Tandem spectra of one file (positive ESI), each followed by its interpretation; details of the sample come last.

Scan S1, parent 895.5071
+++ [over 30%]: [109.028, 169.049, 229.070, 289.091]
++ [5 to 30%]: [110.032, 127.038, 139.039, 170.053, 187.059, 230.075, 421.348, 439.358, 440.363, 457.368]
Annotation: Main product ions: 229.070 C10H13O6+, 169.049 C8H9O4+, 109.028 C6H5O2+. Composition C47H75O16+; not identified further. Class: Prenol lipids. Confidence 0.94. Eluted at 6.5 min.

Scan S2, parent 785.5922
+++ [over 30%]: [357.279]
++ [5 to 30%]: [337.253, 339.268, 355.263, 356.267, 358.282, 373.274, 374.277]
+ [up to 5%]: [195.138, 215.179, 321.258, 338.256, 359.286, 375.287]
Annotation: Fragments: 373.274 C24H37O3+, 357.279 C24H37O2+, 355.263 C24H35O2+, 339.268 C24H35O+, 337.253 C24H33O+. Composition C48H81O8+; not identified further. Class: Steroids and steroid derivatives. Confidence 1.00. Eluted at 6.4 min.
Chance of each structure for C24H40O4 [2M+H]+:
- Deoxycholic acid, CC(CCC(=O)O)C1CCC2C3CCC4CC(O)CCC4(C)C3CC(O)C12C (0.30)
- ChenoDeoxyCholic acid, CC(CCC(=O)O)C1CCC2C3C(O)CC4CC(O)CCC4(C)C3CCC12C (0.13)
- Hyodeoxycholic acid, CC(CCC(=O)O)C1CCC2C3CC(O)C4CC(O)CCC4(C)C3CCC12C (0.05)
- CC(CCC(=O)O)C1CCC2C3CCC4CC(O)CCC4(C)C3C(O)CC12C (0.04)
- 1beta,3alpha-Dihydroxy-5beta-cholan-24-oic Acid, CC(CCC(=O)O)C1CCC2C3CCC4CC(O)CC(O)C4(C)C3CCC12C (0.03)
- none of these (0.45)

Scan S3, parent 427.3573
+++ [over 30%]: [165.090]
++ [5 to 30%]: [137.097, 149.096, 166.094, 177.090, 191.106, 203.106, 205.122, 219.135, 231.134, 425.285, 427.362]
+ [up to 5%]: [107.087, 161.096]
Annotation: Peaks explained: 205.122 C13H17O2+, 165.090 C10H13O2+, 149.096 C10H13O+. Composition C29H47O2+; not identified further. Class: Prenol lipids. Confidence 0.94. Eluted at 8.5 min.
Chance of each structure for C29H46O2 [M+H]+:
- CC(C)=CCCC(C)=CCCC(C)CCCC1(C)CCc2c(C)c(O)c(C)c(C)c2O1 (0.48)
- none of these (0.52)

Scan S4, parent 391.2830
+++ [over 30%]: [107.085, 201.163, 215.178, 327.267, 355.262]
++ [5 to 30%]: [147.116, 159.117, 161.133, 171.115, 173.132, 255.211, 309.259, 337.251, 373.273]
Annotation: The precursor loses H4O2 (two waters) to 355.262. Neutral formula C24H38O4 ([M+H]+); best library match 12-Ketolithocholic acid, SMILES CC(CCC(=O)O)C1CCC2C3CCC4CC(O)CCC4(C)C3CC(=O)C12C. No standard was run, so an isomer is possible. (Lipids and lipid-like molecules / Steroids and steroid derivatives). Eluted at 5.8 min.

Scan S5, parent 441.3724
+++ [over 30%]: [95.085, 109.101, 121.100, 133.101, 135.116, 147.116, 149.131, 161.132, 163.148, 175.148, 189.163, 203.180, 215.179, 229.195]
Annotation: Assigned ions: 203.180 C15H23+, 163.148 C12H19+, 161.132 C12H17+. Neutral formula C30H48O2 ([M+H]+); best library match Soyaspongenol C, SMILES C1CC2C(C)(CO)C(O)CCC2(C)C2CC=C3C4CC(C)(C)C=CC4(C)CCC3(C)C12C. Eluted at 7.6 min.

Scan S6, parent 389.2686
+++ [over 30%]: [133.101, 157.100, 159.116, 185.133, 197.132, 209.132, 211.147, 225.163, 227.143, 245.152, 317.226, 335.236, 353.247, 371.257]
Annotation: Fragments: 353.247 C24H33O2+, 335.236 C24H31O+, 209.132 C16H17+, 159.116 C12H15+, 157.100 C12H13+, 133.101 C10H13+. Composition C24H37O4+; not identified further. Class: Steroids and steroid derivatives. Confidence 1.00. Eluted at 5.3 min.

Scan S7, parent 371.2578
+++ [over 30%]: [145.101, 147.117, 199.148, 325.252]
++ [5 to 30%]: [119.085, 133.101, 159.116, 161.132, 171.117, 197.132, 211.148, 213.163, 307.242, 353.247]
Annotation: Fragment formulas: 325.252 C23H33O+, 307.242 C23H31+, 213.163 C16H21+, 199.148 C15H19+, 147.117 C11H15+, 145.101 C11H13+. Composition C24H35O3+; not identified further. Class: Steroids and steroid derivatives. Confidence 1.00. Eluted at 6.1 min.

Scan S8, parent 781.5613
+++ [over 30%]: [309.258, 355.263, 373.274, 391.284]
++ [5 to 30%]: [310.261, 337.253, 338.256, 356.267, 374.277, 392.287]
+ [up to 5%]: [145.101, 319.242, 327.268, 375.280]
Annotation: Composition C48H77O8+; not identified further. Class: Steroids and steroid derivatives. Confidence 1.00. Eluted at 6.0 min.

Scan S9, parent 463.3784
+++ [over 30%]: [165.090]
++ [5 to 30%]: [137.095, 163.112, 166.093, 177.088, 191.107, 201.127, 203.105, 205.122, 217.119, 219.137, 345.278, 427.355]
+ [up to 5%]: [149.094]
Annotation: Fragment formulas: 427.355 C29H47O2+, 165.090 C10H13O2+. C29H51O4+; most likely C29H50O4 as [M+H]+. No structure assigned. Confidence 0.96. Eluted at 8.5 min.
Chance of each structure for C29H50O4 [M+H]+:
- Cc1c(C)c2c(c(C)c1O)CCC(C)(CCCC(C)CCCC(C)(O)CCCC(C)(C)O)O2 (0.22)
- Cc1c(C)c2c(c(C)c1O)CCC(C)(CCCC(C)CC(O)CC(C)CCCC(C)(C)O)O2 (0.05)
- CC1=C(C)C(=O)C(CCC(C)(O)CCCC(C)CCCC(C)CCCC(C)CO)=C(C)C1=O (0.04)
- none of these (0.69)

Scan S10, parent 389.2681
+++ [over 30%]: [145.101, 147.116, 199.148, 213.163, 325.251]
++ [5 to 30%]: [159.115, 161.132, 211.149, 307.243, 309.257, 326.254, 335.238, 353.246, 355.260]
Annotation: Main product ions: 325.251 C23H33O+, 147.116 C11H15+. Composition C24H37O4+; not identified further. Confidence 1.00. Eluted at 6.2 min.

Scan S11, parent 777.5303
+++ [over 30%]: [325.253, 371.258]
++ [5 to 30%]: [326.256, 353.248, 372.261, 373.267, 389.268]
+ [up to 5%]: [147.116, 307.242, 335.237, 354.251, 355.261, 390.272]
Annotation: Main product ions: 371.258 C24H35O3+, 353.248 C24H33O2+, 325.253 C23H33O+. Composition C48H73O8+; not identified further. Confidence 1.00. Eluted at 6.1 min.

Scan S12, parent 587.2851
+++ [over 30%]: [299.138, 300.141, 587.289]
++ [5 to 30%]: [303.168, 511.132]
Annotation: Composition C33H39N4O6+; not identified further. Class: Tetrapyrroles and derivatives. Confidence 0.93. Eluted at 5.6 min.
Chance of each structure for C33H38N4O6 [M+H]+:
- C=Cc1c(CC2=NC(=O)C(CCC(=O)O)=C2C)[nH]c(Cc2[nH]c(CC3=NC(=O)C(CCC(=O)O)=C3C)c(C)c2CC)c1C (0.11)
- C=CC1=C(C)C(=Cc2[nH]c(Cc3[nH]c(C=C4NC(=O)C(C=C)=C4C)c(C)c3CCC(O)O)c(CCC(=O)O)c2C)NC1=O (0.06)
- C=CC1=C(C)C(=Cc2[nH]c(Cc3[nH]c(CC4NC(=O)C(C)=C4C=C)c(C)c3CCOC=O)c(CCC(=O)O)c2C)NC1=O (0.05)
- C=CC1=C(C)C(=Cc2[nH]c(Cc3[nH]c(C=C4NC(=O)C(C)C4=CC)c(C)c3CCC(=O)O)c(CCC(=O)O)c2C)NC1=O (0.04)
- C=CC1=C(C)C(=Cc2[nH]c(Cc3[nH]c(CC4NC(=O)C(C)=C4C=C)c(C)c3CCC(=O)O)c(CCC(=O)O)c2C)NC1=O (0.04)
- none of these (0.70)

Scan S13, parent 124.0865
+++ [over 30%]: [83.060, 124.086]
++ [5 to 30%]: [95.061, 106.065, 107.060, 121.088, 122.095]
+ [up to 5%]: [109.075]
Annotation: Peaks explained: 107.060 C6H7N2+, 83.060 C4H7N2+. Composition C6H10N3+; not identified further. Class: Diazines. Confidence 1.00. Eluted at 12.2 min.

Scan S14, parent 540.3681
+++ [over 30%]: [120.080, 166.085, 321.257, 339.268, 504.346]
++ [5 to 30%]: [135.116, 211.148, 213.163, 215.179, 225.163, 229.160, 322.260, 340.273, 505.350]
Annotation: Assigned ions: 166.085 C9H12NO2+, 120.080 C8H10N+. [M+H]+ of Phe-DCA (C33H49NO5); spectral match. CC(CCC(=O)NC(Cc1ccccc1)C(=O)O)C1CCC2C3CCC4CC(O)CCC4(C)C3CC(O)C12C The isomer Phenylalanine conjugated chenodeoxycholic acid (CC(CCC(=O)NC(Cc1ccccc1)C(=O)O)C1CCC2C3C(O)CC4CC(O)CCC4(C)C3CCC12C) fits about as well. Eluted at 6.6 min.

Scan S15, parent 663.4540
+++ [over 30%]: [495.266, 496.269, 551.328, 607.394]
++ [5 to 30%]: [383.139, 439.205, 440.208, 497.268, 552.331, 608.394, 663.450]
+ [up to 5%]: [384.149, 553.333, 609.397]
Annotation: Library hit: Tris(2,4-di-tert-butylphenyl)phosphate; C42H63O4P; [M+H]+; P(=O)(Oc1ccc(C(C)(C)C)cc1C(C)(C)C)(Oc1ccc(C(C)(C)C)cc1C(C)(C)C)Oc1ccc(C(C)(C)C)cc1C(C)(C)C. Compound class: Organic acids and derivatives / Organic phosphoric acids and derivatives. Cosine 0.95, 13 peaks. Eluted at 11.5 min.

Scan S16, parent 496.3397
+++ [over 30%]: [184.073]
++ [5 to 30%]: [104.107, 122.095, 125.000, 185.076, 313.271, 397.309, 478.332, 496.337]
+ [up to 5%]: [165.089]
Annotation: Main product ions: 313.271 C19H37O3+, 184.073 C5H15NO4P+, 104.107 C5H14NO+. LPC 16:0, C24H50NO7P, [M+H]+; lysophosphatidylcholine by its class-specific fragments. Eluted at 6.8 min.

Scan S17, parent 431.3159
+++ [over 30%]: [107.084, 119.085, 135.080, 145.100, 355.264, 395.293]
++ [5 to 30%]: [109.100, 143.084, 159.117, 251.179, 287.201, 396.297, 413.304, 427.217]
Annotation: Assigned ions: 413.304 C27H41O3+, 395.293 C27H39O2+, 355.264 C24H35O2+, 145.100 C11H13+, 135.080 C9H11O+, 119.085 C9H11+. Composition C27H43O4+; not identified further. Confidence 1.00. Eluted at 6.2 min.

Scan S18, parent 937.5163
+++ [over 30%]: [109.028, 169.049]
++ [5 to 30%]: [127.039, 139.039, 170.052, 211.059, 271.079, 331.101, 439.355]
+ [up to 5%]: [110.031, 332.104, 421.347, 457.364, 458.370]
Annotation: Assigned ions: 331.101 C14H19O9+, 169.049 C8H9O4+, 109.028 C6H5O2+. Composition C49H77O17+; not identified further. Class: Prenol lipids. Confidence 0.94. Eluted at 6.9 min.

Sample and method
Source: Acinonyx jubatus
MS platform: maXis
Treatment: diet change to new meat diet
Method: C18 positive ESI maXis
Health: healthy
Time: DAY 3
Material: feces
Dataset: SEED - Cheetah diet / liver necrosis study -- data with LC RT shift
